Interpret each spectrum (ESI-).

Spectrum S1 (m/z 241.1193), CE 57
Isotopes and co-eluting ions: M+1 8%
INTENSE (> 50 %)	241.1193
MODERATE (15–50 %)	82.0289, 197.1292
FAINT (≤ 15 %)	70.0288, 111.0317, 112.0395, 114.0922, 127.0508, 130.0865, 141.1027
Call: Likely formula C11H18N2O4 ([M-H]-, ion C11H17N2O4-). (p = 0.98). Observed at 103 s.
Ranked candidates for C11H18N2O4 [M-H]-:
0.41 Pyroglutamylleucine, CC(C)CC(NC(=O)C1CCC(=O)N1)C(=O)O
0.28 PyroglutamylIsoleucine, CCC(C)C(NC(=O)C1CCC(=O)N1)C(=O)O
0.05 2-[(5-oxopyrrolidine-2-carbonyl)amino]hexanoic acid, CCCCC(NC(=O)C1CCC(=O)N1)C(=O)O
0.26 not listed
Fragment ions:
70.0288 C3H4NO-
82.0289 C4H4NO-
112.0395 C5H6NO2-
114.0922 C6H12NO-
127.0508 C5H7N2O2-
130.0865 C6H12NO2-
141.1027 C7H13N2O-
197.1292 C10H17N2O2- loss of CO2
241.1193 C11H17N2O4- (precursor)

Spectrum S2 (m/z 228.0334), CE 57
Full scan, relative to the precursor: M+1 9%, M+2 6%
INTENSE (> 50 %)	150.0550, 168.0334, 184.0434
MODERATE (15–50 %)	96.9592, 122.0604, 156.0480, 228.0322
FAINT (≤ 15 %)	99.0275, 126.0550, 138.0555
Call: Likely formula C9H11NO4S ([M-H]-, ion C9H10NO4S-). (p = 0.74). Observed at 96 s.
Fragment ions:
96.9592 HO4S-
99.0275 C5H7S-
122.0604 C7H8NO-
126.0550 C6H8NO2-
138.0555 C7H8NO2- loss of C2H2O2S
150.0550 C8H8NO2- loss of CH2O2S
156.0480 C7H10NOS- loss of C2O3
184.0434 C8H10NO2S- loss of CO2
228.0322 C9H10NO4S- (precursor)

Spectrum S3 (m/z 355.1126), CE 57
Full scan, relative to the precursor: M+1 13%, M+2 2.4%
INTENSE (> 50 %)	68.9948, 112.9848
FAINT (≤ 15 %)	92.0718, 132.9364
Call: Likely formula C11H18N2O4 ([M+CF3COO]-, ion C13H18F3N2O6-). Class: Carboxylic acids and derivatives. This ion alone may not settle the call. (p = 0.93). Observed at 95 s.
Fragment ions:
68.9948 CF3-
92.0718 C3H10NO2-
112.9848 C2F3O2-

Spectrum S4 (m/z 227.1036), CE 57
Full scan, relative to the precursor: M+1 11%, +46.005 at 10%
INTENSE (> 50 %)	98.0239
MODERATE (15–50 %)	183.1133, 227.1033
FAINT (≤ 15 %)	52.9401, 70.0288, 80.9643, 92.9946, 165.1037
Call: Likely formula C10H16N2O4 ([M-H]-, ion C10H15N2O4-). (p = 0.98). Observed at 98 s.
Fragment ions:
70.0288 C3H4NO-
98.0239 C4H4NO2-
165.1037 C9H13N2O- loss of CH2O3
183.1133 C9H15N2O2- loss of CO2
227.1033 C10H15N2O4- (precursor)

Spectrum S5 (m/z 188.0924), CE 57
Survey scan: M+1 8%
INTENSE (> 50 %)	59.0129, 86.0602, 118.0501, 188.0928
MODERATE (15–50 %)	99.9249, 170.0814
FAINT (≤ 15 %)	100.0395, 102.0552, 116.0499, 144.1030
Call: Likely formula C8H15NO4 ([M-H]-, ion C8H14NO4-). (p = 0.98). Observed at 96 s.
Ranked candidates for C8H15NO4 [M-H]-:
0.29 2 -(Butylamido)-4-hydroxybutanoic acid, CCCC(=O)NC(CCO)C(=O)O
0.71 not listed
Fragment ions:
59.0129 C2H3O2-
86.0602 C4H8NO-
100.0395 C4H6NO2- loss of C4H8O2
102.0552 C4H8NO2- loss of C4H6O2
116.0499 C8H6N- loss of H8O4
118.0501 C4H8NO3- loss of C4H6O
144.1030 C7H14NO2- loss of CO2
170.0814 C8H12NO3- loss of H2O
188.0928 C8H14NO4- (precursor)

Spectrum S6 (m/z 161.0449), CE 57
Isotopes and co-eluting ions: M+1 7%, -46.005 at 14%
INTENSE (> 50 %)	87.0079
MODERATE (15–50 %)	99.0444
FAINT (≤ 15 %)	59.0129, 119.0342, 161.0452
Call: The ion is C6H9O5-. (p = 1.00). Observed at 97 s.
Fragment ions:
59.0129 C2H3O2-
87.0079 C3H3O3- loss of C3H6O2
99.0444 C5H7O2- loss of CH2O3
119.0342 C4H7O4- loss of C2H2O
161.0452 C6H9O5- (precursor)

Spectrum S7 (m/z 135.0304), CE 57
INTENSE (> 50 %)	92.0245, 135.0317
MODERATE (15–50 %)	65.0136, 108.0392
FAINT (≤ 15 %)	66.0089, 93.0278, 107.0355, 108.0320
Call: The ion is C5H3N4O-. Class: Imidazopyrimidines. (p = 1.00). Observed at 99 s.
Fragment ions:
65.0136 C3HN2- loss of C2H2N2O
92.0245 C4H2N3- loss of HNCO
107.0355 C4H3N4- loss of CO
135.0317 C5H3N4O- (precursor)

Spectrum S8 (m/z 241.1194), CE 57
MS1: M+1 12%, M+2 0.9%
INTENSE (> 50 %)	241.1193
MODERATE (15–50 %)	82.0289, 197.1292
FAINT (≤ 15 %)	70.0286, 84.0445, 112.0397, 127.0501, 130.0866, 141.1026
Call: Likely formula C11H18N2O4 ([M-H]-, ion C11H17N2O4-). Class: Carboxylic acids and derivatives. (p = 0.99). Observed at 94 s.
Ranked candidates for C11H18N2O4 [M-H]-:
0.41 Pyroglutamylleucine, CC(C)CC(NC(=O)C1CCC(=O)N1)C(=O)O
0.28 PyroglutamylIsoleucine, CCC(C)C(NC(=O)C1CCC(=O)N1)C(=O)O
0.05 2-[(5-oxopyrrolidine-2-carbonyl)amino]hexanoic acid, CCCCC(NC(=O)C1CCC(=O)N1)C(=O)O
0.26 not listed
Fragment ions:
70.0286 C3H4NO-
82.0289 C4H4NO-
84.0445 C4H6NO-
112.0397 C5H6NO2-
127.0501 C5H7N2O2-
130.0866 C6H12NO2-
141.1026 C7H13N2O-
197.1292 C10H17N2O2- loss of CO2
241.1193 C11H17N2O4- (precursor)

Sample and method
Acquired on: Thermo Q Exactive HF hybrid Orbitrap
Sample metadata: dose: 20 µM; material: bacterial growth medium; treatment: Praziquantel; run type: medium control; medium: Brain Heart Infusion
Dataset: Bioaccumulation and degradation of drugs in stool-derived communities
